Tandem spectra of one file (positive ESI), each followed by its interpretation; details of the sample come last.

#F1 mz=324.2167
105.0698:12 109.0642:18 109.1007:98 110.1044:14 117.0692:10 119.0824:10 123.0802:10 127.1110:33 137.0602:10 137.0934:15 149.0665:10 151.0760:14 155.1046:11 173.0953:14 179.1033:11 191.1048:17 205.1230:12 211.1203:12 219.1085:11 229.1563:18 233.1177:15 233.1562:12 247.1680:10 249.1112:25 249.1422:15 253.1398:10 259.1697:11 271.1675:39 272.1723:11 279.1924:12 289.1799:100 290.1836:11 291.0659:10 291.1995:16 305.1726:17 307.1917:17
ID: The ion is C18H30NO4+. Confidence 0.98. RT 3.0 min.
Fragment ions: 105.0698 C8H9+; 109.0642 C7H9O+; 109.1007 C8H13+; 117.0692 C9H9+; 123.0802 C8H11O+; 127.1110 C8H15O+ (C10H15NO3 lost); 137.0602 C8H9O2+ (C10H21NO2 lost); 151.0760 C9H11O2+ (C9H19NO2 lost); 173.0953 C12H13O+ (C6H17NO3 lost); 205.1230 C13H17O2+ (C5H13NO2 lost); 211.1203 C11H17NO3+•; 247.1680 C16H23O2+ (C2H7NO2 lost); 259.1697 C17H23O2+ (CH7NO2 lost); 271.1675 C18H23O2+ (2 H2O + NH3 lost); 289.1799 C18H25O3+ (H2O + NH3 lost); 307.1917 C18H27O4+ (NH3 lost)

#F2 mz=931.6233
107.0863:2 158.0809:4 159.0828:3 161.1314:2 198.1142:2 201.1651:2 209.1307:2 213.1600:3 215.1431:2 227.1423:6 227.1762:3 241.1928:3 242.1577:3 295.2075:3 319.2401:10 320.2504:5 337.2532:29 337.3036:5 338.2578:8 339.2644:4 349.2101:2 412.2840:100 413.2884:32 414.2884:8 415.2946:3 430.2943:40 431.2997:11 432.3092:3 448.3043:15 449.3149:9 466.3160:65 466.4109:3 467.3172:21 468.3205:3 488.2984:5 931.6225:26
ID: The ion is C52H87N2O12+. Class: Steroids and steroid derivatives. Confidence 1.00. RT 3.0 min.
Fragment ions: 227.1423 C16H19O+; 319.2401 C24H31+; 337.2532 C24H33O+; 412.2840 C26H38NO3+; 430.2943 C26H40NO4+; 448.3043 C26H42NO5+; 449.3149 C29H41N2O2+; 466.3160 C26H44NO6+; 488.2984 C28H42NO6+; 931.6225 precursor

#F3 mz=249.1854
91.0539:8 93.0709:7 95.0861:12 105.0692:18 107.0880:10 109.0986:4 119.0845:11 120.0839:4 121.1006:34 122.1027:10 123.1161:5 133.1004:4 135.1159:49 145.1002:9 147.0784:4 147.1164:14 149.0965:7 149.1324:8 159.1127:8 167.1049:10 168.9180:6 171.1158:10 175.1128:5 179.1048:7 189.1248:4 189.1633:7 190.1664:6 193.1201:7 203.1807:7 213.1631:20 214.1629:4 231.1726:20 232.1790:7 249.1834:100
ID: The ion is C16H25O2+. Class: Fatty Acyls. Confidence 1.00. RT 5.7 min.
Fragment ions: 91.0539 C7H7+ (C9H18O2 lost); 95.0861 C7H11+ (C9H14O2 lost); 105.0692 C8H9+ (C8H16O2 lost); 119.0845 C9H11+ (C7H14O2 lost); 121.1006 C9H13+ (C7H12O2 lost); 123.1161 C9H15+ (C7H10O2 lost); 133.1004 C10H13+ (C6H12O2 lost); 135.1159 C10H15+ (C6H10O2 lost); 145.1002 C11H13+ (C5H12O2 lost); 147.1164 C11H15+ (C5H10O2 lost); 149.0965 C10H13O+ (C6H12O lost); 149.1324 C11H17+ (C5H8O2 lost); 171.1158 C13H15+ (C3H10O2 lost); 175.1128 C12H15O+ (C4H10O lost); 189.1633 C14H21+ (C2H4O2 lost); 203.1807 C15H23+ (CH2O2 lost); 213.1631 C16H21+ (2 H2O lost); 231.1726 C16H23O+ (H2O lost); 249.1834 precursor

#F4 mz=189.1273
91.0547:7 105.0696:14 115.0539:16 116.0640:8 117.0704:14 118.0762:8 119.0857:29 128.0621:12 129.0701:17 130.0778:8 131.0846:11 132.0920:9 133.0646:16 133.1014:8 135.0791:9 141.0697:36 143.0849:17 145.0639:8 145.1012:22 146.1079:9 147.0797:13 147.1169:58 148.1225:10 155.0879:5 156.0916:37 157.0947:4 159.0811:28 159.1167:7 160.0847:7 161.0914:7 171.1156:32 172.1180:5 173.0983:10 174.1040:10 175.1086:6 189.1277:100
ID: The ion is C13H17O+. Confidence 0.93. RT 3.1 min.
Fragment ions: 91.0547 C7H7+ (C6H10O lost); 105.0696 C8H9+ (C5H8O lost); 115.0539 C9H7+ (C4H10O lost); 117.0704 C9H9+ (C4H8O lost); 119.0857 C9H11+ (C4H6O lost); 128.0621 C10H8+•; 129.0701 C10H9+ (C3H8O lost); 130.0778 C10H10+•; 131.0846 C10H11+ (C3H6O lost); 133.0646 C9H9O+ (C4H8 lost); 133.1014 C10H13+ (C3H4O lost); 141.0697 C11H9+ (C2H8O lost); 143.0849 C11H11+ (C2H6O lost); 145.0639 C10H9O+ (C3H8 lost); 145.1012 C11H13+ (C2H4O lost); 146.1079 C11H14+•; 147.0797 C10H11O+ (C3H6 lost); 147.1169 C11H15+ (C2H2O lost); 159.0811 C11H11O+ (C2H6 lost); 159.1167 C12H15+ (CH2O lost); 171.1156 C13H15+ (H2O lost); 174.1040 C12H14O+•; 189.1277 precursor

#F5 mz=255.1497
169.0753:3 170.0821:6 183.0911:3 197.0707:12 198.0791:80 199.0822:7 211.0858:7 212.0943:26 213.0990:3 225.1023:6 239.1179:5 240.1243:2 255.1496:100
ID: C16H19N2O+; most likely C16H18N2O as [M+H]+. No structure assigned. Confidence 0.95. RT 2.9 min.
Fragment ions: 169.0753 C11H9N2+ (C5H10O lost); 197.0707 C12H9N2O+ (C4H10 lost); 198.0791 C12H10N2O+•; 211.0858 C13H11N2O+ (C3H8 lost); 212.0943 C13H12N2O+•; 225.1023 C14H13N2O+ (C2H6 lost); 239.1179 C15H15N2O+ (CH4 lost); 255.1496 precursor
Ranked candidates for C16H18N2O [M+H]+: 7-methoxy-1-(2-methylpropyl)-9H-pyrido[3,4-b]indole, COc1ccc2c(c1)[nH]c1c(CC(C)C)nccc12 7%; COc1cccc2c1[nH]c1c(CC(C)C)nccc12 (in silico) 7%; other 86%

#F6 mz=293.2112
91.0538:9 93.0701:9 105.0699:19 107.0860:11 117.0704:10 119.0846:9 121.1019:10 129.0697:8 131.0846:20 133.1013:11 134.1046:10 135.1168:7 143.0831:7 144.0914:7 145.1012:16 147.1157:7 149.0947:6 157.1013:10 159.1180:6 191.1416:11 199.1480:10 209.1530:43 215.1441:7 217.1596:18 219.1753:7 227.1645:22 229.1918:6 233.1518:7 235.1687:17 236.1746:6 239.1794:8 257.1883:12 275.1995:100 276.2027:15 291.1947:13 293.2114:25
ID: The ion is C18H29O3+. Confidence 1.00. RT 4.9 min.
Fragment ions: 91.0538 C7H7+; 93.0701 C7H9+; 105.0699 C8H9+ (C10H20O3 lost); 107.0860 C8H11+ (C10H18O3 lost); 117.0704 C9H9+ (C9H20O3 lost); 119.0846 C9H11+ (C9H18O3 lost); 121.1019 C9H13+ (C9H16O3 lost); 129.0697 C10H9+ (C8H20O3 lost); 131.0846 C10H11+ (C8H18O3 lost); 133.1013 C10H13+ (C8H16O3 lost); 135.1168 C10H15+ (C8H14O3 lost); 145.1012 C11H13+ (C7H16O3 lost); 147.1157 C11H15+ (C7H14O3 lost); 157.1013 C12H13+ (C6H16O3 lost); 191.1416 C13H19O+ (C5H10O2 lost); 199.1480 C15H19+ (C3H10O3 lost); 209.1530 C13H21O2+ (C5H8O lost); 215.1441 C15H19O+ (C3H10O2 lost); 217.1596 C15H21O+ (C3H8O2 lost); 219.1753 C15H23O+ (C3H6O2 lost); 227.1645 C13H23O3+ (C5H6 lost); 235.1687 C15H23O2+ (C3H6O lost); 239.1794 C18H23+ (3 H2O lost); 257.1883 C18H25O+ (2 H2O lost); 275.1995 C18H27O2+ (H2O lost); 293.2114 precursor

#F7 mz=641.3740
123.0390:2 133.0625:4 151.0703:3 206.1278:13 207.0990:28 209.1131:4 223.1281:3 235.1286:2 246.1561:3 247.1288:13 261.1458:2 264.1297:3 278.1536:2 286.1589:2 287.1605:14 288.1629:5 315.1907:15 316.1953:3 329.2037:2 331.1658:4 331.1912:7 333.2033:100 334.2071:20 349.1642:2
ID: No annotation. RT 5.0 min.

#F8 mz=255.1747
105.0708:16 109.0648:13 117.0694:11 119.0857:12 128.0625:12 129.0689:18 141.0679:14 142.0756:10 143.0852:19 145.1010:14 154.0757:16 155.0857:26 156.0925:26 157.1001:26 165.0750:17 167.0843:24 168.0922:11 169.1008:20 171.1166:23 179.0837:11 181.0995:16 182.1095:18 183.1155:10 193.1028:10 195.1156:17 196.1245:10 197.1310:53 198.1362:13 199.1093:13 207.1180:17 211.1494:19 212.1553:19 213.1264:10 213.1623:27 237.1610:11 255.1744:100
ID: The ion is C18H23O+. Confidence 0.99. RT 3.7 min.
Fragment ions: 105.0708 C8H9+ (C10H14O lost); 109.0648 C7H9O+ (C11H14 lost); 117.0694 C9H9+ (C9H14O lost); 119.0857 C9H11+ (C9H12O lost); 128.0625 C10H8+•; 129.0689 C10H9+ (C8H14O lost); 143.0852 C11H11+ (C7H12O lost); 145.1010 C11H13+ (C7H10O lost); 155.0857 C12H11+ (C6H12O lost); 156.0925 C12H12+•; 157.1001 C12H13+ (C6H10O lost); 167.0843 C13H11+ (C5H12O lost); 168.0922 C13H12+•; 169.1008 C13H13+ (C5H10O lost); 171.1166 C13H15+ (C5H8O lost); 182.1095 C14H14+•; 183.1155 C14H15+ (C4H8O lost); 195.1156 C15H15+ (C3H8O lost); 196.1245 C15H16+•; 197.1310 C15H17+ (C3H6O lost); 207.1180 C16H15+ (C2H8O lost); 211.1494 C16H19+ (C2H4O lost); 212.1553 C16H20+•; 213.1264 C15H17O+ (C3H6 lost); 213.1623 C16H21+ (C2H2O lost); 255.1744 precursor

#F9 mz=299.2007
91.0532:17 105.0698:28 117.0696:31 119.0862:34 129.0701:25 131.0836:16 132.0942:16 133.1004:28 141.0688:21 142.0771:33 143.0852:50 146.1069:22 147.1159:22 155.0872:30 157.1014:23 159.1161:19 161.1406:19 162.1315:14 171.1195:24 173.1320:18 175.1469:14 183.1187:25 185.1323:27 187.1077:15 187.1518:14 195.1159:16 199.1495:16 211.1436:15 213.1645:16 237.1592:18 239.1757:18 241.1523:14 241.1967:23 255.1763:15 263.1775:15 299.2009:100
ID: The ion is C20H27O2+. Confidence 1.00. RT 5.6 min.
Fragment ions: 91.0532 C7H7+; 105.0698 C8H9+ (C12H18O2 lost); 117.0696 C9H9+ (C11H18O2 lost); 119.0862 C9H11+ (C11H16O2 lost); 129.0701 C10H9+ (C10H18O2 lost); 132.0942 C10H12+•; 133.1004 C10H13+ (C10H14O2 lost); 141.0688 C11H9+ (C9H18O2 lost); 142.0771 C11H10+•; 143.0852 C11H11+ (C9H16O2 lost); 147.1159 C11H15+ (C9H12O2 lost); 157.1014 C12H13+ (C8H14O2 lost); 159.1161 C12H15+ (C8H12O2 lost); 173.1320 C13H17+ (C7H10O2 lost); 175.1469 C13H19+ (C7H8O2 lost); 185.1323 C14H17+ (C6H10O2 lost); 195.1159 C15H15+ (C5H12O2 lost); 213.1645 C16H21+ (C4H6O2 lost); 263.1775 C20H23+ (2 H2O lost); 299.2009 precursor

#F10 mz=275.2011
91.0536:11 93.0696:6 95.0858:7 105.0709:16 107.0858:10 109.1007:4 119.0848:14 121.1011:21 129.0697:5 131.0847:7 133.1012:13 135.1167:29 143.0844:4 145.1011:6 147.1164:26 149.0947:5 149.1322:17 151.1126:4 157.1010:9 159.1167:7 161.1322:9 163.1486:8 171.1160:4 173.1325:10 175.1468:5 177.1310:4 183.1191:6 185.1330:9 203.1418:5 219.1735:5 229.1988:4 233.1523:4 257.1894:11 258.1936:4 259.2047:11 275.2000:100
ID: The ion is C18H27O2+. Confidence 1.00. RT 5.0 min.
Fragment ions: 91.0536 C7H7+ (C11H20O2 lost); 93.0696 C7H9+ (C11H18O2 lost); 95.0858 C7H11+ (C11H16O2 lost); 105.0709 C8H9+ (C10H18O2 lost); 107.0858 C8H11+ (C10H16O2 lost); 109.1007 C8H13+ (C10H14O2 lost); 119.0848 C9H11+ (C9H16O2 lost); 121.1011 C9H13+ (C9H14O2 lost); 129.0697 C10H9+ (C8H18O2 lost); 131.0847 C10H11+ (C8H16O2 lost); 133.1012 C10H13+ (C8H14O2 lost); 135.1167 C10H15+ (C8H12O2 lost); 143.0844 C11H11+ (C7H16O2 lost); 145.1011 C11H13+ (C7H14O2 lost); 147.1164 C11H15+ (C7H12O2 lost); 149.1322 C11H17+ (C7H10O2 lost); 151.1126 C10H15O+ (C8H12O lost); 157.1010 C12H13+ (C6H14O2 lost); 159.1167 C12H15+ (C6H12O2 lost); 161.1322 C12H17+ (C6H10O2 lost); 163.1486 C12H19+ (C6H8O2 lost); 171.1160 C13H15+ (C5H12O2 lost); 173.1325 C13H17+ (C5H10O2 lost); 185.1330 C14H17+ (C4H10O2 lost); 203.1418 C14H19O+ (C4H8O lost); 219.1735 C15H23O+ (C3H4O lost); 233.1523 C15H21O2+ (C3H6 lost); 257.1894 C18H25O+ (H2O lost); 275.2000 precursor

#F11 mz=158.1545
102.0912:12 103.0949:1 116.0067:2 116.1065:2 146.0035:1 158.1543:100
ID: C9H20NO+; most likely C9H19NO as [M+H]+. No structure assigned. Confidence 0.98. RT 3.3 min.
Fragment ions: 102.0912 C5H12NO+ (C4H8 lost); 116.1065 C6H14NO+ (C3H6 lost); 158.1543 precursor
Ranked candidates for C9H19NO [M+H]+: N-(2-methylpropyl)pentanamide, CCCCC(=O)NCC(C)C 6%; N,N-dibutylformamide, CCCCN(C=O)CCCC 3%; 3-methyl-N-(2-methylpropyl)butanamide, CC(C)CNC(=O)CC(C)C 3%; other 88%

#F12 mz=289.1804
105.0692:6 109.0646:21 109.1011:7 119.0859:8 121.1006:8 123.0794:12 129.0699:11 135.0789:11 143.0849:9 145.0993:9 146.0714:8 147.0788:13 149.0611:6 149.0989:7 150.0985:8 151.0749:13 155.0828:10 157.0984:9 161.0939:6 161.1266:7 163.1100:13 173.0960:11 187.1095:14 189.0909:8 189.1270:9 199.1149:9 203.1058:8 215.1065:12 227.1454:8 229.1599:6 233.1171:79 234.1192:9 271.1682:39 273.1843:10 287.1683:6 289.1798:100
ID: The ion is C18H25O3+. Confidence 1.00. RT 3.0 min.
Fragment ions: 105.0692 C8H9+ (C10H16O3 lost); 109.0646 C7H9O+ (C11H16O2 lost); 109.1011 C8H13+ (C10H12O3 lost); 119.0859 C9H11+ (C9H14O3 lost); 121.1006 C9H13+ (C9H12O3 lost); 123.0794 C8H11O+ (C10H14O2 lost); 129.0699 C10H9+ (C8H16O3 lost); 143.0849 C11H11+ (C7H14O3 lost); 151.0749 C9H11O2+ (C9H14O lost); 173.0960 C12H13O+ (C6H12O2 lost); 189.0909 C12H13O2+ (C6H12O lost); 189.1270 C13H17O+ (C5H8O2 lost); 203.1058 C13H15O2+ (C5H10O lost); 215.1065 C14H15O2+ (C4H10O lost); 229.1599 C16H21O+ (C2H4O2 lost); 233.1171 C14H17O3+ (C4H8 lost); 271.1682 C18H23O2+ (H2O lost); 289.1798 precursor

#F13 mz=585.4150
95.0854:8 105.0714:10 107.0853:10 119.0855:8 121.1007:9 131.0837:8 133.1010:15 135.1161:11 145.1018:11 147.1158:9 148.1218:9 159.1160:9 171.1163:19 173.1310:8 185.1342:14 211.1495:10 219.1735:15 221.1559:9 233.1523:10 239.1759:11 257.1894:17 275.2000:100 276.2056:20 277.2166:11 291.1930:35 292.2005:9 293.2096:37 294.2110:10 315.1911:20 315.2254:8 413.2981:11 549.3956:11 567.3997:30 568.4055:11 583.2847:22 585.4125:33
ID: The ion is C36H57O6+. Confidence 0.95. RT 5.0 min.
Fragment ions: 95.0854 C7H11+; 107.0853 C8H11+; 119.0855 C9H11+; 121.1007 C9H13+; 133.1010 C10H13+; 135.1161 C10H15+; 145.1018 C11H13+; 147.1158 C11H15+; 159.1160 C12H15+; 171.1163 C13H15+; 211.1495 C16H19+; 219.1735 C15H23O+; 233.1523 C15H21O2+; 257.1894 C18H25O+; 275.2000 C18H27O2+; 277.2166 C18H29O2+; 293.2096 C18H29O3+; 549.3956 C36H53O4+ (2 H2O lost); 585.4125 precursor

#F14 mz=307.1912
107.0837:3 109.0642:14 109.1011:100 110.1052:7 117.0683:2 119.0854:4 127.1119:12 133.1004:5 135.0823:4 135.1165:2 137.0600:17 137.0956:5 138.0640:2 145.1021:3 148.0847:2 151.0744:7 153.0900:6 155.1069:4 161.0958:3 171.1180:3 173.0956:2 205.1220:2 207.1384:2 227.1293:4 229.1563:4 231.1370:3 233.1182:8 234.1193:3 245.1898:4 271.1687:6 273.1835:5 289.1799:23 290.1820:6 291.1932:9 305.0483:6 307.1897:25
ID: The ion is C18H27O4+. Confidence 0.99. RT 3.0 min.
Fragment ions: 109.0642 C7H9O+ (C11H18O3 lost); 109.1011 C8H13+ (C10H14O4 lost); 119.0854 C9H11+ (C9H16O4 lost); 127.1119 C8H15O+ (C10H12O3 lost); 133.1004 C10H13+ (C8H14O4 lost); 137.0600 C8H9O2+ (C10H18O2 lost); 137.0956 C9H13O+ (C9H14O3 lost); 151.0744 C9H11O2+ (C9H16O2 lost); 153.0900 C9H13O2+ (C9H14O2 lost); 233.1182 C14H17O3+ (C4H10O lost); 271.1687 C18H23O2+ (2 H2O lost); 289.1799 C18H25O3+ (H2O lost); 307.1897 precursor

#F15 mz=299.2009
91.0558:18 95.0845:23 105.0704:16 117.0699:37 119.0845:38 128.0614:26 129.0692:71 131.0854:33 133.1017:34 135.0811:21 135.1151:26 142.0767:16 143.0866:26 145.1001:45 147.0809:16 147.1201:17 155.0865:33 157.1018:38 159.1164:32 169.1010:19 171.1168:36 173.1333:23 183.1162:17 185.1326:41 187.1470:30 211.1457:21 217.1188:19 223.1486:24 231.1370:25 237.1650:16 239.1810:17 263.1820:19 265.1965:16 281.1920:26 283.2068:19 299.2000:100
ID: The ion is C20H27O2+. Confidence 1.00. RT 5.1 min.
Fragment ions: 95.0845 C7H11+; 105.0704 C8H9+ (C12H18O2 lost); 117.0699 C9H9+ (C11H18O2 lost); 119.0845 C9H11+ (C11H16O2 lost); 128.0614 C10H8+•; 129.0692 C10H9+ (C10H18O2 lost); 131.0854 C10H11+ (C10H16O2 lost); 133.1017 C10H13+ (C10H14O2 lost); 135.0811 C9H11O+ (C11H16O lost); 142.0767 C11H10+•; 145.1001 C11H13+ (C9H14O2 lost); 147.0809 C10H11O+ (C10H16O lost); 155.0865 C12H11+ (C8H16O2 lost); 157.1018 C12H13+ (C8H14O2 lost); 159.1164 C12H15+ (C8H12O2 lost); 169.1010 C13H13+ (C7H14O2 lost); 171.1168 C13H15+ (C7H12O2 lost); 173.1333 C13H17+ (C7H10O2 lost); 183.1162 C14H15+ (C6H12O2 lost); 185.1326 C14H17+ (C6H10O2 lost); 187.1470 C14H19+ (C6H8O2 lost); 223.1486 C17H19+ (C3H8O2 lost); 231.1370 C15H19O2+ (C5H8 lost); 237.1650 C18H21+ (C2H6O2 lost); 299.2000 precursor

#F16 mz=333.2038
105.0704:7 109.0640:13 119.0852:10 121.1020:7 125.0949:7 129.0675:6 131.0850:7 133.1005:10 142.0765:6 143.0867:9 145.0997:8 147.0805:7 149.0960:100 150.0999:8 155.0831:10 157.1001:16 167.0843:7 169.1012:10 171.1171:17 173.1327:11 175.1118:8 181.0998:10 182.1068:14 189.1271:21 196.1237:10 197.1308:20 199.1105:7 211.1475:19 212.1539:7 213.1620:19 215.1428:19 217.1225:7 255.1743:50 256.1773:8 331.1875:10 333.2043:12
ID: The ion is C20H29O4+. Confidence 1.00. RT 3.7 min.
Fragment ions: 105.0704 C8H9+; 109.0640 C7H9O+; 119.0852 C9H11+; 121.1020 C9H13+; 131.0850 C10H11+; 133.1005 C10H13+; 147.0805 C10H11O+ (C10H18O3 lost); 149.0960 C10H13O+ (C10H16O3 lost); 157.1001 C12H13+ (C8H16O4 lost); 169.1012 C13H13+ (C7H16O4 lost); 171.1171 C13H15+ (C7H14O4 lost); 173.1327 C13H17+ (C7H12O4 lost); 175.1118 C12H15O+ (C8H14O3 lost); 181.0998 C14H13+ (C6H16O4 lost); 189.1271 C13H17O+ (C7H12O3 lost); 196.1237 C15H16+•; 199.1105 C14H15O+ (C6H14O3 lost); 211.1475 C16H19+ (C4H10O4 lost); 215.1428 C15H19O+ (C5H10O3 lost); 217.1225 C14H17O2+ (C6H12O2 lost); 255.1743 C18H23O+ (C2H6O3 lost); 333.2043 precursor

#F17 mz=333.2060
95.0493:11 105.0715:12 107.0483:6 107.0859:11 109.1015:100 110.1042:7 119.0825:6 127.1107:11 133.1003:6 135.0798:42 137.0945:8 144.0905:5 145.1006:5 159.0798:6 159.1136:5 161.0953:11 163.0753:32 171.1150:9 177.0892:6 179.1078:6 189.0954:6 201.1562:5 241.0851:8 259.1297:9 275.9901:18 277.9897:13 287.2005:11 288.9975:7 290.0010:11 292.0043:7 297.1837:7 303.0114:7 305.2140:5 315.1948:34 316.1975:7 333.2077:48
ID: The ion is C20H29O4+. Confidence 1.00. RT 3.2 min.
Fragment ions: 95.0493 C6H7O+; 107.0483 C7H7O+; 107.0859 C8H11+; 109.1015 C8H13+; 127.1107 C8H15O+; 133.1003 C10H13+; 135.0798 C9H11O+ (C11H18O3 lost); 145.1006 C11H13+ (C9H16O4 lost); 159.0798 C11H11O+ (C9H18O3 lost); 161.0953 C11H13O+ (C9H16O3 lost); 163.0753 C10H11O2+ (C10H18O2 lost); 287.2005 C19H27O2+ (CH2O2 lost); 297.1837 C20H25O2+ (2 H2O lost); 315.1948 C20H27O3+ (H2O lost); 333.2077 precursor

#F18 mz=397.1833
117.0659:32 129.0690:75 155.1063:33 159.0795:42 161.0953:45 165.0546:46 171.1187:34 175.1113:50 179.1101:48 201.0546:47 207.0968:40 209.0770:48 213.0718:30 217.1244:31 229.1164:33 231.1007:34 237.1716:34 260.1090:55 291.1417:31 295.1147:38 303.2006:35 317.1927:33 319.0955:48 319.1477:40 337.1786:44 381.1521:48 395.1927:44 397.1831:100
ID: Unassigned. RT 3.1 min.

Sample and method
Source: Cyanobacteria
Mass spectrometer: maXis
Study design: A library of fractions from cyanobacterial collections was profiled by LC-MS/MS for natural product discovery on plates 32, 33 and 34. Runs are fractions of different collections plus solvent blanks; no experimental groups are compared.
Project: Cyanobacteria Plate 32 33 34
Keywords: cyanobacterial extracts
MassIVE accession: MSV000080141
